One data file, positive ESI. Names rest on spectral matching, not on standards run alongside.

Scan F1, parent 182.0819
intense [above 30% of base peak]: 165.055 [C9H9O3+ (NH3 lost)] 136.076 [C8H10NO+ (CH2O2 lost)] 182.082 [C9H12NO3+ precursor] | moderate [5-30%]: 123.045 119.050 147.043 [C9H7O2+ (H2O + NH3 lost)] 141.960 166.059 137.081 | faint [below 5%]: 91.054
Assignment: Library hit: Tyrosine; C9H11NO3; [M+H]+; NC(Cc1ccc(O)cc1)C(=O)O. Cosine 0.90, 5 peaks. Retention 0.4 min.

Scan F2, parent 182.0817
intense [above 30% of base peak]: 136.076 [C8H10NO+ (CH2O2 lost)] 165.056 182.082 [C9H12NO3+ precursor] 123.044 [C7H7O2+ (C2H5NO lost)] | moderate [5-30%]: 119.050 [C8H7O+ (CH5NO2 lost)] 147.044 [C9H7O2+ (H2O + NH3 lost)] 159.973 166.059 | faint [below 5%]: 121.064 [C8H9O+ (CH3NO2 lost)] 118.070 137.071 141.964
Assignment: Tyrosine, C9H11NO3, [M+H]+, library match (level 2). SMILES NC(Cc1ccc(O)cc1)C(=O)O. Class: Carboxylic acids and derivatives. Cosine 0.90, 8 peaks. Retention 0.5 min.

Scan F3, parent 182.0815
intense [above 30% of base peak]: 136.076 [C8H10NO+ (CH2O2 lost)] 165.055 [C9H9O3+ (NH3 lost)] 123.044 [C7H7O2+ (C2H5NO lost)] 182.082 [C9H12NO3+ precursor] | moderate [5-30%]: 119.049 [C8H7O+ (CH5NO2 lost)] 147.044 [C9H7O2+ (H2O + NH3 lost)] 137.078 141.959 | faint [below 5%]: 166.055 91.055 120.056 159.971
Assignment: Neutral formula C9H11NO3 ([M+H]+); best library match Tyrosine, SMILES NC(Cc1ccc(O)cc1)C(=O)O. Regioisomers cannot be ruled out by MS2. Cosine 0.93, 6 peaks. Retention 0.6 min.

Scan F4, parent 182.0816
intense [above 30% of base peak]: 136.076 [C8H10NO+ (CH2O2 lost)] 165.055 [C9H9O3+ (NH3 lost)] 182.082 [C9H12NO3+ precursor] 123.044 [C7H7O2+ (C2H5NO lost)] | moderate [5-30%]: 119.049 [C8H7O+ (CH5NO2 lost)] 147.044 [C9H7O2+ (H2O + NH3 lost)] 91.055 [C7H7+ (C2H5NO3 lost)] 137.079 | faint [below 5%]: 166.057 159.970 95.048 [C6H7O+ (C3H5NO2 lost)] 124.047
Assignment: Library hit: Tyrosine; C9H11NO3; [M+H]+; c1(CC(N)C(=O)O)ccc(O)cc1. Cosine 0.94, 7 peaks. Retention 0.6 min.

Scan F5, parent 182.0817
intense [above 30% of base peak]: 136.076 [C8H10NO+ (CH2O2 lost)] 165.055 [C9H9O3+ (NH3 lost)] 182.082 [C9H12NO3+ precursor] 123.044 [C7H7O2+ (C2H5NO lost)] | moderate [5-30%]: 119.049 [C8H7O+ (CH5NO2 lost)] 147.044 [C9H7O2+ (H2O + NH3 lost)] 91.053 137.079 | faint [below 5%]: 95.050 124.049 166.059 120.052
Assignment: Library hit: Tyrosine; C9H11NO3; [M+H]+; NC(Cc1ccc(O)cc1)C(=O)O. (Organic acids and derivatives > Carboxylic acids and derivatives). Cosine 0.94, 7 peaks. Retention 0.6 min.

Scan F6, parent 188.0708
intense [above 30% of base peak]: 188.072 [C11H10NO2+ precursor] 146.060 [C9H8NO+ (C2H2O lost)] 143.073 [C10H9N+•] 144.079 | moderate [5-30%]: 159.972 118.063 117.069 [C9H9+ (C2HNO2 lost)] 142.069 115.057 116.949 170.065 163.904 181.955 164.072 144.884 90.952 145.065 [C10H9O+ (HNCO lost)] 156.065 144.959 168.054 119.073 132.969
Assignment: Composition C11H10NO2+; not identified further. Retention 0.8 min.

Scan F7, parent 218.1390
intense [above 30% of base peak]: 85.029 [C4H5O2+ (C6H15NO2 lost)] 218.140 [C10H20NO4+ precursor] | moderate [5-30%]: 144.000 159.065 [C7H11O4+ (C3H9N lost)] 208.089 141.962 130.979 192.983 156.995 168.008 177.988 95.015 100.046 145.998 159.027 103.062 86.098 117.937 159.972 173.993 199.101 84.959
Assignment: Composition C10H20NO4+; not identified further. Retention 0.8 min.

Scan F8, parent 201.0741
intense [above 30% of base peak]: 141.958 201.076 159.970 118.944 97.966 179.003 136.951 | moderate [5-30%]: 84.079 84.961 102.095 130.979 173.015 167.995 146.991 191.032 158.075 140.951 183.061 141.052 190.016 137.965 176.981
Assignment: No annotation. Retention 0.8 min.

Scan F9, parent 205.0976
intense [above 30% of base peak]: 188.071 [C11H10NO2+ (NH3 lost)] 146.060 [C9H8NO+ (C2H5NO lost)] | moderate [5-30%]: 118.065 [C8H8N+ (C3H5NO2 lost)] 189.075 144.081 [C10H10N+ (CH3NO2 lost)] 159.093 [C10H11N2+ (CH2O2 lost)] 205.098 [C11H13N2O2+ precursor] 132.082 [C9H10N+ (C2H3NO2 lost)] 143.073 | faint [below 5%]: 147.064 142.065 [C10H8N+ (CH5NO2 lost)] 115.052 170.059 [C11H8NO+ (H2O + NH3 lost)]
Assignment: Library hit: Tryptophan; C11H12N2O2; [M+H]+; NC(Cc1c[nH]c2ccccc12)C(=O)O. The spectrum does not separate it from O=C(O)CNCc1c[nH]c2ccccc12. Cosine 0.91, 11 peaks. Retention 0.9 min.

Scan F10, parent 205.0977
intense [above 30% of base peak]: 188.071 [C11H10NO2+ (NH3 lost)] | moderate [5-30%]: 146.061 [C9H8NO+ (C2H5NO lost)] 205.098 [C11H13N2O2+ precursor] 118.065 [C8H8N+ (C3H5NO2 lost)] 189.075 144.080 132.079 | faint [below 5%]: 159.092 [C10H11N2+ (CH2O2 lost)] 143.072 147.064
Assignment: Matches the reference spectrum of Tryptophan. Formula C11H12N2O2, ion [M+H]+, structure c1cccc2[nH]cc(CC(N)C(=O)O)c12. The isomer O=C(O)CNCc1c[nH]c2ccccc12 fits about as well. Compound class: Organoheterocyclic compounds / Indoles and derivatives. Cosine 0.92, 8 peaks. Retention 0.9 min.

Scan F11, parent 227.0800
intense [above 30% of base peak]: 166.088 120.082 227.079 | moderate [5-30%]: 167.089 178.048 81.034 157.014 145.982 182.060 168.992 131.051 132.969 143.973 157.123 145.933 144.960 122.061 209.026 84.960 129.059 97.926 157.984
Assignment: Not annotated. Retention 1.2 min.

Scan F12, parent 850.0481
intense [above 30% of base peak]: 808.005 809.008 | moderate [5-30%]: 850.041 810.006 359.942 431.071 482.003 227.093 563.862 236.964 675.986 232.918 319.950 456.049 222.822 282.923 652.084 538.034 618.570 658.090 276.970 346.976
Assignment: Not annotated. Retention 1.8 min.

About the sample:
Organism or sample type: Homo sapiens
Acquired on: maXis 4G
Study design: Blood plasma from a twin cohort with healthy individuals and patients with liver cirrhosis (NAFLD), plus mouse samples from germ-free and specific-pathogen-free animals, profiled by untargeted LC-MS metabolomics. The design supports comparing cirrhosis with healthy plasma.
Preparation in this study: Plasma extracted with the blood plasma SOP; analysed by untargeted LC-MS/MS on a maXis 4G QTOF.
Clinical group: healthy
Material: blood plasma
Title: Nobel twin study blood plasma
